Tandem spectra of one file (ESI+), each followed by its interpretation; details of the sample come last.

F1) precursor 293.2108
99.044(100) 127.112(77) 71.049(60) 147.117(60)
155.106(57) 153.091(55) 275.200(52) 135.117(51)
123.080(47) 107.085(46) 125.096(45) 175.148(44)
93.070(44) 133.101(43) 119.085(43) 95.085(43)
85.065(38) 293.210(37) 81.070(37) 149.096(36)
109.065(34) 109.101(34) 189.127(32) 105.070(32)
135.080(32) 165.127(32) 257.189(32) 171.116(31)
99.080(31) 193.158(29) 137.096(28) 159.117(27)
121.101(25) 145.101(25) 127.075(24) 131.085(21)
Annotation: Ion formula C18H29O3+; adduct and structure open. Estimated probability 1.00. Observed at 226 s.
Peaks: 293.210 C18H29O3+ precursor | 275.200 C18H27O2+ (H2O lost) | 257.189 C18H25O+ (2 H2O lost) | 193.158 C13H21O+ | 189.127 C13H17O+ | 175.148 C13H19+ | 165.127 C11H17O+ | 159.117 C12H15+ | 155.106 C9H15O2+ | 153.091 C9H13O2+ | 149.096 C10H13O+ | 147.117 C11H15+ | 145.101 C11H13+ | 137.096 C9H13O+ | 135.117 C10H15+ | 135.080 C9H11O+ | 133.101 C10H13+ | 131.085 C10H11+ | 127.112 C8H15O+ | 127.075 C7H11O2+ | 125.096 C8H13O+ | 123.080 C8H11O+ | 121.101 C9H13+ | 119.085 C9H11+ | 109.101 C8H13+ | 109.065 C7H9O+ | 107.085 C8H11+ | 105.070 C8H9+ | 99.080 C6H11O+ | 99.044 C5H7O2+ | 95.085 C7H11+ | 93.070 C7H9+ | 85.065 C5H9O+ | 81.070 C6H9+ | 71.049 C4H7O+

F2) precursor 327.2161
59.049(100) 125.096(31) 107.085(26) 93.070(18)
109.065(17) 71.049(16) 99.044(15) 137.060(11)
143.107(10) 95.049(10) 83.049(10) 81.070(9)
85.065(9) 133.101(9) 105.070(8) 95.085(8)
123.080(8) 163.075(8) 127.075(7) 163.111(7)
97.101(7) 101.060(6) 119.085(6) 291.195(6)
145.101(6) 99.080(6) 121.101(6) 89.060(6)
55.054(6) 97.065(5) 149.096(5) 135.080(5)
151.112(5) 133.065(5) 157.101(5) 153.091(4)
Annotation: Ion C18H31O5+, likely [M+H]+ of C18H30O5; structure open. Estimated probability 0.85. Observed at 227 s.
Peaks: 291.195 C18H27O3+ (2 H2O lost) | 163.111 C11H15O+ | 163.075 C10H11O2+ | 157.101 C12H13+ | 153.091 C9H13O2+ | 151.112 C10H15O+ | 149.096 C10H13O+ | 145.101 C11H13+ | 143.107 C8H15O2+ | 137.060 C8H9O2+ | 135.080 C9H11O+ | 133.101 C10H13+ | 133.065 C9H9O+ | 127.075 C7H11O2+ | 125.096 C8H13O+ | 123.080 C8H11O+ | 121.101 C9H13+ | 119.085 C9H11+ | 109.065 C7H9O+ | 107.085 C8H11+ | 105.070 C8H9+ | 101.060 C5H9O2+ | 99.080 C6H11O+ | 99.044 C5H7O2+ | 97.101 C7H13+ | 97.065 C6H9O+ | 95.085 C7H11+ | 95.049 C6H7O+ | 93.070 C7H9+ | 85.065 C5H9O+ | 83.049 C5H7O+ | 81.070 C6H9+ | 71.049 C4H7O+ | 59.049 C3H7O+ | 55.054 C4H7+

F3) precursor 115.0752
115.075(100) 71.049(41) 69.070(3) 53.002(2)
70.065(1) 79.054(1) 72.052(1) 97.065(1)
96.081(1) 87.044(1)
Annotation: Ion formula C6H11O2+; adduct and structure open. Estimated probability 1.00. Observed at 228 s.
Peaks: 115.075 C6H11O2+ precursor | 71.049 C4H7O+ (C2H4O lost) | 69.070 C5H9+ (CH2O2 lost)

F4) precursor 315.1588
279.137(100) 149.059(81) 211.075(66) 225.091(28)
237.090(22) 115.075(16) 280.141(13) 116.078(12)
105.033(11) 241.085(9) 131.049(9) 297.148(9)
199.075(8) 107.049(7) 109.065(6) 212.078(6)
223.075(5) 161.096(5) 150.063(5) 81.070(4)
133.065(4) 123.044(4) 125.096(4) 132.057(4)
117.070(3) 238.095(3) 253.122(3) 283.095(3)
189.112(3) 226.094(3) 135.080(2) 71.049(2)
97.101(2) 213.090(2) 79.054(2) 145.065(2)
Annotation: Ion formula C19H23O4+; adduct and structure open. Estimated probability 1.00. Observed at 230 s.
Peaks: 297.148 C19H21O3+ (H2O lost) | 279.137 C19H19O2+ (2 H2O lost) | 241.085 C15H13O3+ (C4H10O lost) | 237.090 C16H13O2+ (C3H10O2 lost) | 225.091 C15H13O2+ (C4H10O2 lost) | 211.075 C14H11O2+ | 199.075 C13H11O2+ | 161.096 C11H13O+ | 149.059 C9H9O2+ | 131.049 C9H7O+ | 115.075 C6H11O2+ | 109.065 C7H9O+ | 107.049 C7H7O+ | 105.033 C7H5O+ | 81.070 C6H9+

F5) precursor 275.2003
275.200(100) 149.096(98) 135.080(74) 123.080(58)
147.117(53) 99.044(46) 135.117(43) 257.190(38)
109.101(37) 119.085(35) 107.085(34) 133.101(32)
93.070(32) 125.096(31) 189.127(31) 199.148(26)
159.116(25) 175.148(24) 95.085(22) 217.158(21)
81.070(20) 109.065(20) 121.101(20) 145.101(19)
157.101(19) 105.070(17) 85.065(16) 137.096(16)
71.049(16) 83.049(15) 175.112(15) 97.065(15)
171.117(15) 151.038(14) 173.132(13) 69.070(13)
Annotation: Ion formula C18H27O2+; adduct and structure open. Estimated probability 1.00. Observed at 230 s.
Peaks: 275.200 C18H27O2+ precursor | 257.190 C18H25O+ (H2O lost) | 217.158 C15H21O+ (C3H6O lost) | 199.148 C15H19+ (C3H8O2 lost) | 189.127 C13H17O+ (C5H10O lost) | 175.148 C13H19+ | 175.112 C12H15O+ | 173.132 C13H17+ | 171.117 C13H15+ | 159.116 C12H15+ | 157.101 C12H13+ | 149.096 C10H13O+ | 147.117 C11H15+ | 145.101 C11H13+ | 137.096 C9H13O+ | 135.117 C10H15+ | 135.080 C9H11O+ | 133.101 C10H13+ | 125.096 C8H13O+ | 123.080 C8H11O+ | 121.101 C9H13+ | 119.085 C9H11+ | 109.101 C8H13+ | 109.065 C7H9O+ | 107.085 C8H11+ | 105.070 C8H9+ | 99.044 C5H7O2+ | 97.065 C6H9O+ | 95.085 C7H11+ | 93.070 C7H9+ | 85.065 C5H9O+ | 83.049 C5H7O+ | 81.070 C6H9+ | 71.049 C4H7O+ | 69.070 C5H9+

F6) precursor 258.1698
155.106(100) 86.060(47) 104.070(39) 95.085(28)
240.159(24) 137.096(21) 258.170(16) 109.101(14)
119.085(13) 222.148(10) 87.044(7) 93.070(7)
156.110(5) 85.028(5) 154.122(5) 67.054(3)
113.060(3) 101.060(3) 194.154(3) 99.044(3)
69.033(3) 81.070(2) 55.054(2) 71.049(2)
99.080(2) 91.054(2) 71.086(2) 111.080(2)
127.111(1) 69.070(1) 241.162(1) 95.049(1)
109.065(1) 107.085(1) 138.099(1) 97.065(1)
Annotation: Ion C13H24NO4+, likely [M+H]+ of C13H23NO4; structure open. Estimated probability 0.89. Observed at 232 s.
Peaks: 258.170 C13H24NO4+ precursor | 240.159 C13H22NO3+ (H2O lost) | 222.148 C13H20NO2+ (2 H2O lost) | 155.106 C9H15O2+ | 154.122 C9H16NO+ | 137.096 C9H13O+ | 119.085 C9H11+ | 109.101 C8H13+ | 104.070 C4H10NO2+ | 95.085 C7H11+ | 93.070 C7H9+ | 87.044 C4H7O2+ | 86.060 C4H8NO+ | 85.028 C4H5O2+

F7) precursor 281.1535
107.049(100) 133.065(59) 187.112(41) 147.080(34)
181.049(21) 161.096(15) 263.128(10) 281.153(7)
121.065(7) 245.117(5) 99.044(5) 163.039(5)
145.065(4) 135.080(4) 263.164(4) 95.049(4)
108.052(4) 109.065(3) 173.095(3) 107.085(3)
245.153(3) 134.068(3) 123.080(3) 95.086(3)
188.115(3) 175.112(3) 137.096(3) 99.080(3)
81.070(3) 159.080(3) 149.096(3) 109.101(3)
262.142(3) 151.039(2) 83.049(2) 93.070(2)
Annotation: Ion formula C19H21O2+; adduct and structure open. Estimated probability 0.98. Observed at 235 s.
Peaks: 281.153 C19H21O2+ precursor | 187.112 C13H15O+ (C6H6O lost) | 161.096 C11H13O+ | 147.080 C10H11O+ | 145.065 C10H9O+ | 135.080 C9H11O+ | 133.065 C9H9O+ | 121.065 C8H9O+ | 107.049 C7H7O+ | 99.044 C5H7O2+

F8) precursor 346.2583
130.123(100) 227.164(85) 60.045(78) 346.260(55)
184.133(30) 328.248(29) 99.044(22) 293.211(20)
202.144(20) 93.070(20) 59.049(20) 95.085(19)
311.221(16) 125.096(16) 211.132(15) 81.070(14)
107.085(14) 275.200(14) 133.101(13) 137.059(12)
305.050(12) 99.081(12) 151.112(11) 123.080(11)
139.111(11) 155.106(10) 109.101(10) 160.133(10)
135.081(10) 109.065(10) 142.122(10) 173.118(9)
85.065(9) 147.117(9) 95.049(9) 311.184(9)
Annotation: Tentative composition C18H36NO5+. Estimated probability 0.78. Observed at 235 s.
Peaks: 346.260 C18H36NO5+ precursor | 328.248 C18H34NO4+ (H2O lost) | 311.221 C18H31O4+ (H2O + NH3 lost) | 293.211 C18H29O3+ (2 H2O + NH3 lost) | 275.200 C18H27O2+ (H9NO3 lost) | 227.164 C13H23O3+ | 202.144 C10H20NO3+ | 184.133 C10H18NO2+ | 173.118 C9H17O3+ | 160.133 C8H18NO2+ | 155.106 C9H15O2+ | 151.112 C10H15O+ | 147.117 C11H15+ | 139.111 C9H15O+ | 137.059 C8H9O2+ | 135.081 C9H11O+ | 133.101 C10H13+ | 125.096 C8H13O+ | 123.080 C8H11O+ | 109.101 C8H13+ | 109.065 C7H9O+ | 107.085 C8H11+ | 99.081 C6H11O+ | 99.044 C5H7O2+ | 95.085 C7H11+ | 95.049 C6H7O+ | 93.070 C7H9+ | 85.065 C5H9O+ | 81.070 C6H9+ | 59.049 C3H7O+

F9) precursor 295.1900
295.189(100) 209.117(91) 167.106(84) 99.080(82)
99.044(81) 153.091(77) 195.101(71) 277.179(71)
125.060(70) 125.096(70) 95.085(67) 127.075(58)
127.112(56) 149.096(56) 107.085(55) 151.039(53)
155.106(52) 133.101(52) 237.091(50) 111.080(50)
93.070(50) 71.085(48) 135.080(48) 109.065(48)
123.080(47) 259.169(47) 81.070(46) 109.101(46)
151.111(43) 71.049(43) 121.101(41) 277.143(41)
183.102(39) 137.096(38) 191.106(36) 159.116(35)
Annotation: Ion C17H27O4+, likely [M+H]+ of C17H26O4; structure open. Estimated probability 0.81. Observed at 238 s.
Peaks: 295.189 C17H27O4+ precursor | 277.179 C17H25O3+ (H2O lost) | 259.169 C17H23O2+ (2 H2O lost) | 209.117 C12H17O3+ (C5H10O lost) | 195.101 C11H15O3+ | 191.106 C12H15O2+ | 183.102 C10H15O3+ | 167.106 C10H15O2+ | 159.116 C12H15+ | 155.106 C9H15O2+ | 153.091 C9H13O2+ | 151.111 C10H15O+ | 151.039 C8H7O3+ | 149.096 C10H13O+ | 137.096 C9H13O+ | 135.080 C9H11O+ | 133.101 C10H13+ | 127.112 C8H15O+ | 127.075 C7H11O2+ | 125.096 C8H13O+ | 125.060 C7H9O2+ | 123.080 C8H11O+ | 121.101 C9H13+ | 111.080 C7H11O+ | 109.101 C8H13+ | 109.065 C7H9O+ | 107.085 C8H11+ | 99.080 C6H11O+ | 99.044 C5H7O2+ | 95.085 C7H11+ | 93.070 C7H9+ | 81.070 C6H9+ | 71.085 C5H11+ | 71.049 C4H7O+

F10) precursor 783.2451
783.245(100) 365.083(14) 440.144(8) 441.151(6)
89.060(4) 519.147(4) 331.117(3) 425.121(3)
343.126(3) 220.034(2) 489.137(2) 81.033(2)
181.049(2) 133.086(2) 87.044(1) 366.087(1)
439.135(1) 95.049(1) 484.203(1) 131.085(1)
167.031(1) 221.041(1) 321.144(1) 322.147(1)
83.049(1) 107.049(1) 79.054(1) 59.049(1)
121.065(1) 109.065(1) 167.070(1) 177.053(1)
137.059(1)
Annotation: Ion C37H44NaO17+, likely [M+Na]+ of C37H44O17; structure open. Class: Lignan glycosides. Estimated probability 0.91. Observed at 242 s.
Structure candidates for C37H44O17 [M+Na]+, most likely first: COc1cc(C(=O)OCC2OC(Oc3c(OC)cc(C4OCC5C(c6cc(OC)c(O)c(OC)c6)OCC45)cc3OC)C(O)C(O)C2O)cc(OC)c1O (in silico) 0.18 | other 0.82
Peaks: 783.245 C37H44NaO17+ precursor | 519.147 C23H28NaO12+ | 489.137 C22H26NaO11+ | 441.151 C22H26NaO8+ | 440.144 C22H25NaO8+• | 439.135 C22H24NaO8+ | 425.121 C21H22NaO8+ | 365.083 C15H18NaO9+ | 331.117 C18H19O6+ | 221.041 C9H10NaO5+ | 220.034 C9H9NaO5+• | 181.049 C9H9O4+ | 167.031 C6H8NaO4+ | 133.086 C6H13O3+ | 131.085 C10H11+ | 107.049 C7H7O+ | 95.049 C6H7O+ | 89.060 C4H9O2+ | 87.044 C4H7O2+ | 83.049 C5H7O+ | 81.033 C5H5O+ | 79.054 C6H7+

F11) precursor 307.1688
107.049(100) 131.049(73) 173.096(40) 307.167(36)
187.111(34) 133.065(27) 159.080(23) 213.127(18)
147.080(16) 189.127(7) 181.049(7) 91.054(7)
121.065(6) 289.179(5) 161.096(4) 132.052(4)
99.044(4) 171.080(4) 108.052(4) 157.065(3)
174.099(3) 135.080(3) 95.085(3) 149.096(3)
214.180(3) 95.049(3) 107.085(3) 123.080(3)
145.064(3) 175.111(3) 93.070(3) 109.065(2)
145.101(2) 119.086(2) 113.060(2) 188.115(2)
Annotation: Ion formula C21H23O2+; adduct and structure open. Estimated probability 0.98. Observed at 244 s.
Peaks: 307.167 C21H23O2+ precursor | 213.127 C15H17O+ (C6H6O lost) | 189.127 C13H17O+ | 187.111 C13H15O+ | 173.096 C12H13O+ | 159.080 C11H11O+ | 147.080 C10H11O+ | 133.065 C9H9O+ | 131.049 C9H7O+ | 121.065 C8H9O+ | 107.049 C7H7O+ | 91.054 C7H7+

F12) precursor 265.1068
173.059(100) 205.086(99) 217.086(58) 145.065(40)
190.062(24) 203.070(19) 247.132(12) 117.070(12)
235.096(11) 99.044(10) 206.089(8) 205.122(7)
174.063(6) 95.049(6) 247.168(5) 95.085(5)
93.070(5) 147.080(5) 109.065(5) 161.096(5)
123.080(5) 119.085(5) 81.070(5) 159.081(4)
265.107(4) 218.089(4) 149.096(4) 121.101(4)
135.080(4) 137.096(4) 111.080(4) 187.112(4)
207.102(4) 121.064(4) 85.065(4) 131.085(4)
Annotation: Ion formula C14H17O5+; adduct and structure open. Estimated probability 0.97. Observed at 244 s.
Peaks: 265.107 C14H17O5+ precursor | 235.096 C13H15O4+ (CH2O lost) | 217.086 C13H13O3+ (CH4O2 lost) | 205.086 C12H13O3+ (C2H4O2 lost) | 203.070 C12H11O3+ (C2H6O2 lost) | 190.062 C11H10O3+• | 173.059 C11H9O2+ (C3H8O3 lost) | 161.096 C11H13O+ | 159.081 C11H11O+ | 149.096 C10H13O+ | 147.080 C10H11O+ | 145.065 C10H9O+ | 135.080 C9H11O+ | 123.080 C8H11O+ | 121.101 C9H13+ | 119.085 C9H11+ | 117.070 C9H9+ | 109.065 C7H9O+ | 99.044 C5H7O2+ | 95.085 C7H11+ | 95.049 C6H7O+ | 93.070 C7H9+ | 81.070 C6H9+

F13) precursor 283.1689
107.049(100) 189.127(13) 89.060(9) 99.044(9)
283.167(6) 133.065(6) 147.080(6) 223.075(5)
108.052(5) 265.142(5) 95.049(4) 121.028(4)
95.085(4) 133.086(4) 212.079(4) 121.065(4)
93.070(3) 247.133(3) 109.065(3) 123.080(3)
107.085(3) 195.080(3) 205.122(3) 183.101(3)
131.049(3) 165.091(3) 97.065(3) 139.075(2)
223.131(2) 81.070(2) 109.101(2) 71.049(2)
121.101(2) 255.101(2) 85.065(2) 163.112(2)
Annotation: Ion formula C19H23O2+; adduct and structure open. Estimated probability 0.99. Observed at 245 s.
Peaks: 283.167 C19H23O2+ precursor | 189.127 C13H17O+ (C6H6O lost) | 147.080 C10H11O+ | 133.065 C9H9O+ | 107.049 C7H7O+ | 99.044 C5H7O2+ | 95.049 C6H7O+

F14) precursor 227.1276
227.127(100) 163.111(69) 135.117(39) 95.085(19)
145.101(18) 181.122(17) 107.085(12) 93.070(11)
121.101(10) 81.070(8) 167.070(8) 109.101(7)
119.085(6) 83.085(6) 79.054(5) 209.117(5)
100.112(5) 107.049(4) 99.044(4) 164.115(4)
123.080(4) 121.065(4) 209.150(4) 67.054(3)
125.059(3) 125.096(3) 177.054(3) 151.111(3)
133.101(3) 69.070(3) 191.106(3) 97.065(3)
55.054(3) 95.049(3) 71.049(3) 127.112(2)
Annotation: Ion C12H19O4+, likely [M+H]+ of C12H18O4; structure open. Estimated probability 0.91. Observed at 246 s.
Peaks: 227.127 C12H19O4+ precursor | 209.117 C12H17O3+ (H2O lost) | 191.106 C12H15O2+ (2 H2O lost) | 181.122 C11H17O2+ (CH2O2 lost) | 167.070 C9H11O3+ (C3H8O lost) | 163.111 C11H15O+ (CH2O2 + H2O lost) | 151.111 C10H15O+ (C2H4O3 lost) | 145.101 C11H13+ (CH6O4 lost) | 135.117 C10H15+ (C2H4O4 lost) | 133.101 C10H13+ (C2H6O4 lost) | 125.096 C8H13O+ | 125.059 C7H9O2+ | 123.080 C8H11O+ | 121.101 C9H13+ | 121.065 C8H9O+ | 119.085 C9H11+ | 109.101 C8H13+ | 107.085 C8H11+ | 107.049 C7H7O+ | 99.044 C5H7O2+ | 95.085 C7H11+ | 93.070 C7H9+ | 83.085 C6H11+ | 81.070 C6H9+ | 79.054 C6H7+ | 69.070 C5H9+ | 67.054 C5H7+

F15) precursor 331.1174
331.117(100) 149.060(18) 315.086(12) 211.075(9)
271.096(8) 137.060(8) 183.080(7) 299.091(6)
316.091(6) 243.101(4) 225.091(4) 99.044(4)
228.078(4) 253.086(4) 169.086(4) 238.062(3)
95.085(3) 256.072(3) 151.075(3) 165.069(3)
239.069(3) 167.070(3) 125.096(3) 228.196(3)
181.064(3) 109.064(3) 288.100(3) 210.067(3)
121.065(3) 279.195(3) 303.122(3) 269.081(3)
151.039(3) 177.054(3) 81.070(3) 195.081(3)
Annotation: Ion C18H19O6+, likely [M+H]+ of C18H18O6; structure open. Estimated probability 0.91. Observed at 248 s.
Peaks: 331.117 C18H19O6+ precursor | 315.086 C17H15O6+ (CH4 lost) | 303.122 C17H19O5+ (CO lost) | 299.091 C17H15O5+ (CH4O lost) | 271.096 C16H15O4+ (C2H4O2 lost) | 269.081 C16H13O4+ (C2H6O2 lost) | 256.072 C15H12O4+• | 253.086 C16H13O3+ (C2H6O3 lost) | 243.101 C15H15O3+ (C3H4O3 lost) | 238.062 C15H10O3+• | 228.078 C14H12O3+• | 225.091 C15H13O2+ | 211.075 C14H11O2+ | 210.067 C14H10O2+• | 195.081 C14H11O+ | 183.080 C13H11O+ | 181.064 C13H9O+ | 177.054 C10H9O3+ | 169.086 C9H13O3+ | 167.070 C9H11O3+ | 165.069 C13H9+ | 151.075 C9H11O2+ | 151.039 C8H7O3+ | 149.060 C9H9O2+ | 137.060 C8H9O2+ | 125.096 C8H13O+ | 121.065 C8H9O+ | 109.064 C7H9O+ | 99.044 C5H7O2+ | 95.085 C7H11+ | 81.070 C6H9+

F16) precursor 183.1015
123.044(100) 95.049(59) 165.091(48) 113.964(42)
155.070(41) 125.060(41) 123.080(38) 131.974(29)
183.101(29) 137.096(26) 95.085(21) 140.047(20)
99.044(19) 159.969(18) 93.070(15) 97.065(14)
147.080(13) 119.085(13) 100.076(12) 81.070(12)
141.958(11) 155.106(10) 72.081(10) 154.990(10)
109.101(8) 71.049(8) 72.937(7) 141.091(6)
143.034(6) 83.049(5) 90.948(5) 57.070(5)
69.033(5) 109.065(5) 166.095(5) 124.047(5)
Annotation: Ion formula C10H15O3+; adduct and structure open. Estimated probability 1.00. Observed at 249 s.
Peaks: 183.101 C10H15O3+ precursor | 165.091 C10H13O2+ (H2O lost) | 155.106 C9H15O2+ (CO lost) | 155.070 C8H11O3+ (C2H4 lost) | 147.080 C10H11O+ (2 H2O lost) | 141.091 C8H13O2+ (C2H2O lost) | 140.047 C7H8O3+• | 137.096 C9H13O+ (CH2O2 lost) | 125.060 C7H9O2+ (C3H6O lost) | 123.080 C8H11O+ (C2H4O2 lost) | 123.044 C7H7O2+ (C3H8O lost) | 119.085 C9H11+ (CH2O2 + H2O lost) | 109.101 C8H13+ (C2H2O3 lost) | 109.065 C7H9O+ (C3H6O2 lost) | 99.044 C5H7O2+ (C5H8O lost) | 97.065 C6H9O+ (C4H6O2 lost) | 95.085 C7H11+ (C3H4O3 lost) | 95.049 C6H7O+ (C4H8O2 lost) | 93.070 C7H9+ (C3H6O3 lost) | 83.049 C5H7O+ | 81.070 C6H9+ | 71.049 C4H7O+ | 69.033 C4H5O+ | 57.070 C4H9+

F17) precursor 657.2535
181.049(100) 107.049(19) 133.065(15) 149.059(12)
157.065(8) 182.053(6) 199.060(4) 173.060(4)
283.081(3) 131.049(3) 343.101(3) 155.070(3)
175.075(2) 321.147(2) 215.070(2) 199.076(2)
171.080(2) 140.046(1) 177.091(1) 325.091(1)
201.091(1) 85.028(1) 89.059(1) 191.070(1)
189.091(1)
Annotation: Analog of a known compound (O=C(CCc1ccc(O)cc1)CC(CCc1ccc(O)cc1)OC1OC(COC(=O)C=Cc2ccc(O)cc2)C(O)C(O)C1O); mass difference +34.0055, +H2O2. Formula C34H40O13, [M+H]+. Likely change: two hydroxyls across a double bond. The link is tentative. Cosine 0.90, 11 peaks. Observed at 249 s.
Peaks: 325.091 C15H17O8+ | 283.081 C13H15O7+ | 199.060 C9H11O5+ | 191.070 C11H11O3+ | 181.049 C9H9O4+ | 175.075 C11H11O2+ | 173.060 C11H9O2+ | 157.065 C11H9O+ | 149.059 C9H9O2+ | 133.065 C9H9O+ | 131.049 C9H7O+ | 107.049 C7H7O+ | 85.028 C4H5O2+

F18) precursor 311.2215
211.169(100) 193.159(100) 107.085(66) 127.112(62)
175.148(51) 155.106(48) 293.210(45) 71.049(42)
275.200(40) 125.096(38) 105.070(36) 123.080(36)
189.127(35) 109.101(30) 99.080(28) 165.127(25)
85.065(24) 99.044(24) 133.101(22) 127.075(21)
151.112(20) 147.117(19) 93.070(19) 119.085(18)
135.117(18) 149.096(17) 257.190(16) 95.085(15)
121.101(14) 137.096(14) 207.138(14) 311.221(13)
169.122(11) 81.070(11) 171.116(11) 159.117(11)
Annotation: Ion formula C18H31O4+; adduct and structure open. Estimated probability 1.00. Observed at 250 s.
Peaks: 311.221 C18H31O4+ precursor | 293.210 C18H29O3+ (H2O lost) | 275.200 C18H27O2+ (2 H2O lost) | 257.190 C18H25O+ (3 H2O lost) | 211.169 C13H23O2+ | 207.138 C13H19O2+ | 193.159 C13H21O+ | 175.148 C13H19+ | 171.116 C13H15+ | 169.122 C10H17O2+ | 165.127 C11H17O+ | 159.117 C12H15+ | 155.106 C9H15O2+ | 151.112 C10H15O+ | 149.096 C10H13O+ | 147.117 C11H15+ | 137.096 C9H13O+ | 135.117 C10H15+ | 133.101 C10H13+ | 127.112 C8H15O+ | 127.075 C7H11O2+ | 125.096 C8H13O+ | 123.080 C8H11O+ | 121.101 C9H13+ | 119.085 C9H11+ | 109.101 C8H13+ | 107.085 C8H11+ | 105.070 C8H9+ | 99.080 C6H11O+ | 99.044 C5H7O2+ | 95.085 C7H11+ | 93.070 C7H9+ | 85.065 C5H9O+ | 81.070 C6H9+ | 71.049 C4H7O+

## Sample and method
Source given for the study: built environment
Instrument: Q Exactive
Study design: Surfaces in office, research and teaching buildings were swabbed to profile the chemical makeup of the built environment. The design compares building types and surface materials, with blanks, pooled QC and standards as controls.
Setting: research building
Material: linoleum surface swab
Method: C18 positive ESI Q Exactive Plus
Surface location: floor_Lab
Extract: 50% ethanol
Data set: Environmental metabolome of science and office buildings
Tags: built environment
MassIVE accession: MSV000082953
